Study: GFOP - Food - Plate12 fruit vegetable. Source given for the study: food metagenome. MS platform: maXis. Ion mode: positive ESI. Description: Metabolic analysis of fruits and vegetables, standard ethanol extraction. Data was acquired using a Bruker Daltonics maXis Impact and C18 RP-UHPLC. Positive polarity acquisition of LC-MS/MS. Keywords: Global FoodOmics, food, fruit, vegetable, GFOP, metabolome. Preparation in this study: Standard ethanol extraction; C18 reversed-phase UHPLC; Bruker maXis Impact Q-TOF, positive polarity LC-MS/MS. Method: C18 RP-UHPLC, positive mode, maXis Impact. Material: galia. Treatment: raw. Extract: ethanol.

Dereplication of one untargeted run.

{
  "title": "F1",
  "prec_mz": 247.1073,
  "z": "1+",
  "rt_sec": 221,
  "peakList": [[115.0535,566,"C9H7+"],[117.0624,625],[118.0652,3188,"C8H8N+ from *c1c[nH]c2ccccc12"],[119.0679,403],[130.0647,4487,"C9H8N+ indolylmethyl (quinolinium)"],[132.0809,5879,"C9H10N+ from *Cc1c[nH]c2ccccc12"],[142.0656,1938,"C10H8N+"],[143.0733,1722,"C10H9N+•"],[144.0824,2446],[145.0863,408],[146.0595,8350,"C9H8NO+"],[158.0815,674,"C7H12NO3+ loss of C6H3N"],[159.0911,10000,"C10H11N2+ tryptophan immonium"],[160.0902,1147],[170.0600,2421,"C11H8NO+ loss of C2H7NO2"],[171.0633,654],[188.0708,6729,"C11H10NO2+ from *C(Cc1c[nH]c2ccccc12)C(=O)O"],[189.0726,399],[201.0997,738]]
}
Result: Level 2: N-Acetyltryptophan | C13H14N2O3 | [M+H]+ | CC(=O)NC(Cc1c[nH]c2ccccc12)C(=O)O

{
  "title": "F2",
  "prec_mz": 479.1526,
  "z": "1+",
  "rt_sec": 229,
  "peakList": [[191.1090,399],[331.0997,10000,"C12H20NaO9+"],[332.1008,1896],[333.1032,404],[479.1544,4988,"C21H28NaO11+ (precursor)"]]
}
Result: Composition C21H28NaO11+; not identified further. (p = 0.99).
Ranked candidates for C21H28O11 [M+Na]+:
- 23% CC1OC(OCC2OC(OC(=O)C=Cc3ccccc3)C(O)C(O)C2O)C(O)C(O)C1O
- 77% not listed

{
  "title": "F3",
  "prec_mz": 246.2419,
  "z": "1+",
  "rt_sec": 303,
  "peakList": [[88.0765,857],[102.0917,758],[106.0853,758],[202.2128,567],[228.2318,2452,"C14H30NO+ loss of H2O"],[229.2326,587],[246.2429,10000,"C14H32NO2+ (precursor)"]]
}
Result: Composition C14H32NO2+; not identified further. Likely class: Fatty Acyls. (p = 1.00)

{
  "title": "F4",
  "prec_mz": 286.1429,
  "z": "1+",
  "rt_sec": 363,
  "peakList": [[112.0776,553],[115.0559,2712],[135.0422,3044],[143.0495,3274,"C10H7O+"],[151.0997,689],[159.0431,739,"C10H7O2+"],[171.0431,2712,"C11H7O2+"],[173.0596,883,"C11H9O2+ from *C=CC=Cc1ccc2c(c1)OCO2"],[201.0546,10000,"C12H9O3+ from *C(=O)C=CC=Cc1ccc2c(c1)OCO2"],[202.0613,646],[286.1456,1465,"C17H20NO3+ (precursor)"]]
}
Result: [M+H]+, C17H19NO3, O=C(C=CC=Cc1ccc2c(c1)OCO2)N1CCCCC1, Piperine [level 2]

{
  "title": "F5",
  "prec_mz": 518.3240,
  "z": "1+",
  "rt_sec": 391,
  "peakList": [[86.0975,327],[104.1071,1875,"C5H14NO+"],[124.9988,470,"C2H6O4P+"],[184.0731,10000,"C5H15NO4P+"],[185.0769,587],[258.1093,320],[335.2567,389],[500.3121,482,"C26H47NO6P+ loss of H2O"],[518.3248,2426,"C26H49NO7P+ (precursor)"]]
}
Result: LPC 18:3, C26H48NO7P, [M+H]+; lysophosphatidylcholine by its class-specific fragments.

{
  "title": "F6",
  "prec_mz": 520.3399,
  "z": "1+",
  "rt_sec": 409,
  "peakList": [[86.0945,300],[104.1076,1646,"C5H14NO+"],[125.0003,613,"C2H6O4P+"],[184.0729,10000,"C5H15NO4P+"],[185.0755,767],[258.1100,406,"C8H21NO6P+"],[337.2736,482,"C21H37O3+"],[502.3269,613],[503.3344,297],[520.3400,2534,"C26H51NO7P+ (precursor)"]]
}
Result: Lipid: LPC 18:2 (C26H50NO7P, [M+H]+).

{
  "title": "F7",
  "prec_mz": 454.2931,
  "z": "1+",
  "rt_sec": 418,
  "peakList": [[95.0868,405],[109.0998,258],[123.1170,258],[155.0069,216],[173.0215,453,"C3H10O6P+"],[239.2379,278],[282.2771,1472],[283.2830,373],[313.2749,10000,"C19H37O3+"],[314.2776,2144],[315.2784,476]]
}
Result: LPE 16:0, C21H44NO7P, [M+H]+; lysophosphatidylethanolamine by its class-specific fragments. The spectrum gives chain length, not branching or attachment site.

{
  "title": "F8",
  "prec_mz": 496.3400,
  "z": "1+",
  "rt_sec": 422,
  "peakList": [[86.0971,368],[104.1070,1979,"C5H14NO+"],[124.9994,706,"C2H6O4P+"],[184.0733,10000,"C5H15NO4P+"],[185.0762,635],[258.1100,256],[313.2737,526,"C19H37O3+"],[478.3275,391],[496.3402,1902,"C24H51NO7P+ (precursor)"]]
}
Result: Fragments are those of a lysophosphatidylcholine. Mass fits LPC 16:0, C24H50NO7P, as [M+H]+.

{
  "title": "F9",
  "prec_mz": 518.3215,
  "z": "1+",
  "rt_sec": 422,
  "peakList": [[86.0972,476,"C5H12N+"],[104.1073,2959,"C5H14NO+"],[146.9822,1604,"C2H5NaO4P+"],[184.0758,892,"C12H10NO+"],[313.2724,2233],[415.2265,495],[459.2478,10000,"C21H41NaO7P+ loss of C3H9N"],[460.2525,3140],[461.2565,532],[478.3389,361],[518.3191,1489,"C24H50NNaO7P+ (precursor)"]]
}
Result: Lipid LPC 16:0 (C24H50NO7P, [M+Na]+); chains and positions are not fixed. (p = 0.96)

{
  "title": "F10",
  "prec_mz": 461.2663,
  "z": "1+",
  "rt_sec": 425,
  "peakList": [[79.0546,231],[81.0708,605,"C6H9+"],[93.0697,513,"C7H9+"],[95.0854,1012,"C7H11+"],[98.9845,1027,"H4O4P+"],[107.0852,634,"C8H11+"],[109.1017,626,"C8H13+"],[119.0854,254],[121.1004,875,"C9H13+"],[123.1155,323],[127.0148,1357,"C2H8O4P+"],[131.0851,284],[133.0999,334],[135.1170,680,"C10H15+"],[145.1000,247],[147.1168,291],[149.1317,388],[155.0099,757,"C3H8O5P+"],[161.1314,229],[173.1331,225],[183.0424,568,"C5H12O5P+"],[201.0529,677,"C5H14O6P+"],[261.2206,494,"C18H29O+"],[335.2583,10000,"C21H35O3+"],[336.2618,2817],[337.2637,350],[459.3549,254]]
}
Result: C23H42O7P+; most likely C23H41O7P as [M+H]+. No structure assigned. Likely class: Glycerophospholipids. (p = 1.00).
Ranked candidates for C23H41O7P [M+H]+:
- 44% CCC=CCC=CCC=CCCCCCCCC(=O)OCC(O)COP(=O)(O)OCC
- 4% CCC=CCC=CCC=CCCCCCCCC(=O)OC(CO)COP(=O)(O)OCC (in silico)
- 52% not listed

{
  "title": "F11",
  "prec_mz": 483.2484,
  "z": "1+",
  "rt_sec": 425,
  "peakList": [[79.0544,428,"C6H7+"],[81.0699,863,"C6H9+"],[93.0699,386],[95.0871,1414],[105.0723,284],[107.0842,770],[109.1010,592,"C8H13+"],[117.0655,237],[121.1012,589,"C9H13+"],[131.0855,357],[135.1167,396],[137.1340,325],[145.1018,286],[148.9975,10000,"C2H7NaO4P+"],[149.1330,560,"C11H17+"],[150.0025,567],[159.1144,438],[161.1310,230],[167.0083,868,"C2H9NaO5P+"],[182.9734,264],[187.1457,264],[200.9828,680],[218.9940,501],[223.0329,709],[257.0131,445],[261.2246,276],[317.1785,389],[335.1905,594],[335.2578,7266,"C21H35O3+"],[336.2625,2067],[337.2610,521],[357.2401,734],[358.2374,284],[375.2530,269],[471.1915,232],[483.2482,4011,"C23H41NaO7P+ (precursor)"]]
}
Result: C23H41NaO7P+; most likely C23H41O7P as [M+Na]+. No structure assigned. (p = 0.97).
Ranked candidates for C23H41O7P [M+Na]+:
- 43% CCC=CCC=CCC=CCCCCCCCC(=O)OCC(O)COP(=O)(O)OCC
- 3% CCC=CCC=CCC=CCCCCCCCC(=O)OC(CO)COP(=O)(O)OCC (in silico)
- 54% not listed

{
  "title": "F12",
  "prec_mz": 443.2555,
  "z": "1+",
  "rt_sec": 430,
  "peakList": [[98.9846,3025,"H4O4P+"],[116.9938,259],[121.0999,371],[135.1195,309],[147.1198,204],[149.1314,209],[154.9733,207],[155.0104,10000,"C3H8O5P+"],[156.0150,442],[173.0227,326],[173.1315,207],[183.0417,6602,"C5H12O5P+"],[184.0457,450],[261.2190,490]]
}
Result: Composition C23H40O6P+; not identified further. This ion alone may not settle the call. (p = 0.95)

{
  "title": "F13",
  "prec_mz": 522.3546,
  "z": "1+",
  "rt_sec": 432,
  "peakList": [[86.0971,415,"C5H12N+"],[104.1075,1833,"C5H14NO+"],[124.9995,390],[184.0735,10000,"C5H15NO4P+"],[185.0758,659],[258.1082,276],[335.2600,229],[339.2888,354],[504.3490,621],[522.3537,2578,"C26H53NO7P+ (precursor)"]]
}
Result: [M+H]+ of LPC 18:1, C26H52NO7P (rule-based lipid annotation). Double-bond position and branching are not determined.

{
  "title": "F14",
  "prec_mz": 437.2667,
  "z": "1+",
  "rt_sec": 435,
  "peakList": [[69.0706,249],[83.0877,289],[95.0869,510],[97.1023,427],[98.9839,894,"H4O4P+"],[107.0863,497,"C8H11+"],[109.1010,301],[111.1168,216],[121.1014,778,"C9H13+"],[123.1169,387],[127.0159,1046,"C2H8O4P+"],[135.1175,789,"C10H15+"],[137.1333,249],[149.1319,354],[155.0094,743,"C3H8O5P+"],[163.1472,215],[183.0415,817,"C5H12O5P+"],[201.0510,480],[219.2124,313],[237.2224,420],[311.2578,10000,"C19H35O3+"],[312.2612,2186],[313.2636,280]]
}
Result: C21H42O7P+; most likely C21H41O7P as [M+H]+. No structure assigned. Likely class: Glycerophospholipids. (p = 0.98).
Ranked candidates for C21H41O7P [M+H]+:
- 19% CCCCCCC=CCCCCCCCC(=O)OCC(O)COP(=O)(O)OCC (in silico)
- 81% not listed

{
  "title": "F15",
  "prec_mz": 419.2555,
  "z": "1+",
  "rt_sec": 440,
  "peakList": [[98.9833,3757,"H4O4P+"],[110.9766,263],[146.9808,2062],[155.0103,10000,"C3H8O5P+"],[173.0233,395],[183.0411,5737,"C5H12O5P+"],[184.0445,307],[203.0463,439,"C8H12O4P+"],[221.0544,1593],[321.1440,2952]]
}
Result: Composition C21H40O6P+; not identified further. This ion alone may not settle the call. (p = 0.95)

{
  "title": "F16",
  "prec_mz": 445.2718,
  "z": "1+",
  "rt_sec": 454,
  "peakList": [[98.9847,2671,"H4O4P+"],[116.9959,679],[155.0104,10000,"C3H8O5P+"],[156.0142,645],[183.0424,5151,"C5H12O5P+"],[184.0444,401]]
}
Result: Composition C23H42O6P+; not identified further. This ion alone may not settle the call. (p = 0.92)

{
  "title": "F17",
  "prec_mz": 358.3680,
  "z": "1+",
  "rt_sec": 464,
  "peakList": [[88.0757,601],[106.0862,456],[314.3410,210,"C20H44NO+ loss of C2H4O"],[340.3570,1084,"C22H46NO+ loss of H2O"],[341.3620,296],[358.3679,10000,"C22H48NO2+ (precursor)"]]
}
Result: Composition C22H48NO2+; not identified further. (p = 1.00)

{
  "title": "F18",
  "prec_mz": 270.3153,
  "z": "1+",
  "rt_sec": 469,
  "peakList": [[71.0869,366],[85.1018,1555,"C6H13+"],[270.3154,10000,"C18H40N+ (precursor)"]]
}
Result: Composition C18H40N+; not identified further. Likely class: Organonitrogen compounds. (p = 1.00)
